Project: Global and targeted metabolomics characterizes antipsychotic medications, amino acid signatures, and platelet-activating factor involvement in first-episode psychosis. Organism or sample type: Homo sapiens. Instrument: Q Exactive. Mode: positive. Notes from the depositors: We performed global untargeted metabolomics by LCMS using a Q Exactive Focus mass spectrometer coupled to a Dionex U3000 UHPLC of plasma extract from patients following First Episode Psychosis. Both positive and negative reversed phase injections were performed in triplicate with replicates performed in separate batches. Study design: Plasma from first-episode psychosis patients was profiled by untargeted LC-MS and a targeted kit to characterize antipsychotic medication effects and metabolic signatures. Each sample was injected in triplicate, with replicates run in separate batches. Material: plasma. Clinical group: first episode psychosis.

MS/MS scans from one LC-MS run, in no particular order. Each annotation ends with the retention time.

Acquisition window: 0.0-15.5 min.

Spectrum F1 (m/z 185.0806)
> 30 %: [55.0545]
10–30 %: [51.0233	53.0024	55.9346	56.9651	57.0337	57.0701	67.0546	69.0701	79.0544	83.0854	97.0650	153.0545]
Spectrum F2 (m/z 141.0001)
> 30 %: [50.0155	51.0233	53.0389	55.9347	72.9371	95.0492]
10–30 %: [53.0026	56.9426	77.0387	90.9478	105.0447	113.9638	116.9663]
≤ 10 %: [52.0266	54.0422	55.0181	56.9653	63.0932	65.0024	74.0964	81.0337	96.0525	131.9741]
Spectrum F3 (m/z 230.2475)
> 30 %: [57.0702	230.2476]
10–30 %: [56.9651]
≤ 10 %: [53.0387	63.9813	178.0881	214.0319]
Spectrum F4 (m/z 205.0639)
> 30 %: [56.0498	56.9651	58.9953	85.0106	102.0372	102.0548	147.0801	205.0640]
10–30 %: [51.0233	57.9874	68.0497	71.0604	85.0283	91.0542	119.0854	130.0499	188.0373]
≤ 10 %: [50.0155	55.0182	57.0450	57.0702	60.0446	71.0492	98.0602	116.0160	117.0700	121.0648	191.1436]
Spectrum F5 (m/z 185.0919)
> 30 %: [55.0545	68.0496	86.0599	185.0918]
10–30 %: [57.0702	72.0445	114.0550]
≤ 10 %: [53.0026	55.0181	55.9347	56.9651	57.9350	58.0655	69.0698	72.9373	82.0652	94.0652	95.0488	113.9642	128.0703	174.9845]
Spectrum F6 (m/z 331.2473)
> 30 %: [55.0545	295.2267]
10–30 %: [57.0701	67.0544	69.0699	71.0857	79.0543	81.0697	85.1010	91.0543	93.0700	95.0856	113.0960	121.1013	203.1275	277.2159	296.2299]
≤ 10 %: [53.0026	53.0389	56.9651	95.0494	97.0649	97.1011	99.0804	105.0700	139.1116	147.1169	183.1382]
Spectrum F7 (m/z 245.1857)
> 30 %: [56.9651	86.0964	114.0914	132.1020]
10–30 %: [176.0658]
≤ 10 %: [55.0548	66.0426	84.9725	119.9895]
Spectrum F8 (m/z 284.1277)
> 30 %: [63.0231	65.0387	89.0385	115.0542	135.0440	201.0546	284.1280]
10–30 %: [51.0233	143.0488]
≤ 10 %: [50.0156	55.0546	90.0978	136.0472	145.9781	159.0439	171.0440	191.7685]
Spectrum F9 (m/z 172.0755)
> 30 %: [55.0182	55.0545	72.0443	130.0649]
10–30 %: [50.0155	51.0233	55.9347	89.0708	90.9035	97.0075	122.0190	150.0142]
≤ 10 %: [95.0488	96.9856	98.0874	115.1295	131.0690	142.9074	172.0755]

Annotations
F1 (185.0806): Likely formula C9H12O4 ([M+H]+, ion C9H13O4+). Eluted at 463 s.
Fragment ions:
153.0545: C8H9O3+ loss of CH4O
97.0650: C6H9O+ loss of C3H4O3
83.0854: C6H11+
79.0544: C6H7+
69.0701: C5H9+
67.0546: C5H7+
57.0701: C4H9+
57.0337: C3H5O+
55.0545: C4H7+
53.0024: C3HO+
51.0233: C4H3+
F2 (141.0001): The ion is C6H5O2S+. Class: Benzene and substituted derivatives. May be an in-source fragment. Eluted at 381 s.
Fragment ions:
77.0387: C6H5+ loss of O2S
65.0024: C4HO+ loss of C2H4OS
55.0181: C3H3O+ loss of C3H2OS
53.0389: C4H5+ loss of C2O2S
53.0026: C3HO+ loss of C3H4OS
51.0233: C4H3+ loss of C2H2O2S
50.0155: C4H2+•
F3 (230.2475): The ion is C14H32NO+. Eluted at 648 s.
Fragment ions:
230.2476: C14H32NO+ (precursor)
57.0702: C4H9+
53.0387: C4H5+
F4 (205.0639): Likely formula C7H12N2O3S ([M+H]+, ion C7H13N2O3S+). Class: Carboxylic acids and derivatives. Eluted at 113 s.
Fragment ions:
205.0640: C7H13N2O3S+ (precursor)
188.0373: C7H10NO3S+ loss of NH3
130.0499: C5H8NO3+ loss of C2H5NS
102.0548: C4H8NO2+
102.0372: C4H8NS+
91.0542: C7H7+
85.0283: C4H5O2+
85.0106: C4H5S+
71.0604: C3H7N2+
71.0492: C4H7O+
68.0497: C4H6N+
58.9953: C2H3S+
57.0702: C4H9+
57.0450: C2H5N2+
56.0498: C3H6N+
51.0233: C4H3+
Possible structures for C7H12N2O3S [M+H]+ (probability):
0.24 2-[(2-methyl-1,3-thiazolidine-4-carbonyl)amino]acetic acid, CC1NC(C(=O)NCC(=O)O)CS1
0.04 C=CSCC(N)C(=O)NCC(=O)O (in silico)
0.72 something else
F5 (185.0919): Likely formula C8H12N2O3 ([M+H]+, ion C8H13N2O3+). Eluted at 110 s.
Fragment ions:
185.0918: C8H13N2O3+ (precursor)
128.0703: C6H10NO2+ loss of C2H3NO
114.0550: C5H8NO2+ loss of C3H5NO
95.0488: C6H7O+ loss of C2H6N2O2
94.0652: C6H8N+ loss of C2H5NO3
86.0599: C4H8NO+ loss of C4H5NO2
82.0652: C5H8N+
72.0445: C3H6NO+
69.0698: C5H9+
68.0496: C4H6N+
58.0655: C3H8N+
57.0702: C4H9+
55.0545: C4H7+
55.0181: C3H3O+
53.0026: C3HO+
Possible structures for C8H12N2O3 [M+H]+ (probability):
0.37 S,R,R-cyclo(Ala, OHPro), CC1N=C(O)C2CC(O)CN2C1=O
0.19 CN1CC(=O)N2CC(O)CC2C1=O
0.44 something else
F6 (331.2473): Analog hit: FA 18:1;O2 | [M+H]+ | delta +15.9949 | +O. That gives C18H34O5 ([M+H]+). The scaffold is a hypothesis. Eluted at 562 s.
Fragment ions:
295.2267: C18H31O3+ loss of 2 H2O
277.2159: C18H29O2+ loss of 3 H2O
203.1275: C10H19O4+
183.1382: C11H19O2+
147.1169: C11H15+
139.1116: C9H15O+
121.1013: C9H13+
113.0960: C7H13O+
99.0804: C6H11O+
97.1011: C7H13+
97.0649: C6H9O+
95.0856: C7H11+
95.0494: C6H7O+
93.0700: C7H9+
91.0543: C7H7+
85.1010: C6H13+
81.0697: C6H9+
79.0543: C6H7+
71.0857: C5H11+
69.0699: C5H9+
67.0544: C5H7+
57.0701: C4H9+
55.0545: C4H7+
F7 (245.1857): Likely formula C12H24N2O3 ([M+H]+, ion C12H25N2O3+). Class: Carboxylic acids and derivatives. Eluted at 128 s.
Fragment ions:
132.1020: C6H14NO2+
114.0914: C6H12NO+
86.0964: C5H12N+
55.0548: C4H7+
Possible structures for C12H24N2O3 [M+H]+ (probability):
0.07 2-(6-aminohexanoylamino)-4-methylpentanoic acid, CC(C)CC(NC(=O)CCCCCN)C(=O)O
0.04 6-[(2-amino-4-methylpentanoyl)amino]hexanoic acid, CC(C)CC(N)C(=O)NCCCCCC(=O)O
0.89 something else
F8 (284.1277): The ion is C17H18NO3+. Class: Benzodioxoles. Eluted at 688 s.
Fragment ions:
284.1280: C17H18NO3+ (precursor)
201.0546: C12H9O3+ loss of C5H9N
171.0440: C11H7O2+
159.0439: C10H7O2+
143.0488: C10H7O+
135.0440: C8H7O2+
115.0542: C9H7+
89.0385: C7H5+
65.0387: C5H5+
63.0231: C5H3+
51.0233: C4H3+
F9 (172.0755): The ion is C11H10NO+. Eluted at 482 s.
Fragment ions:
172.0755: C11H10NO+ (precursor)
130.0649: C9H8N+ loss of C2H2O
95.0488: C6H7O+ loss of C5H3N
72.0443: C3H6NO+
55.0182: C3H3O+
51.0233: C4H3+
50.0155: C4H2+•
Possible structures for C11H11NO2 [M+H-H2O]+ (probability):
0.22 Indole-3-propionic acid, O=C(O)CCc1c[nH]c2ccccc12
0.78 something else
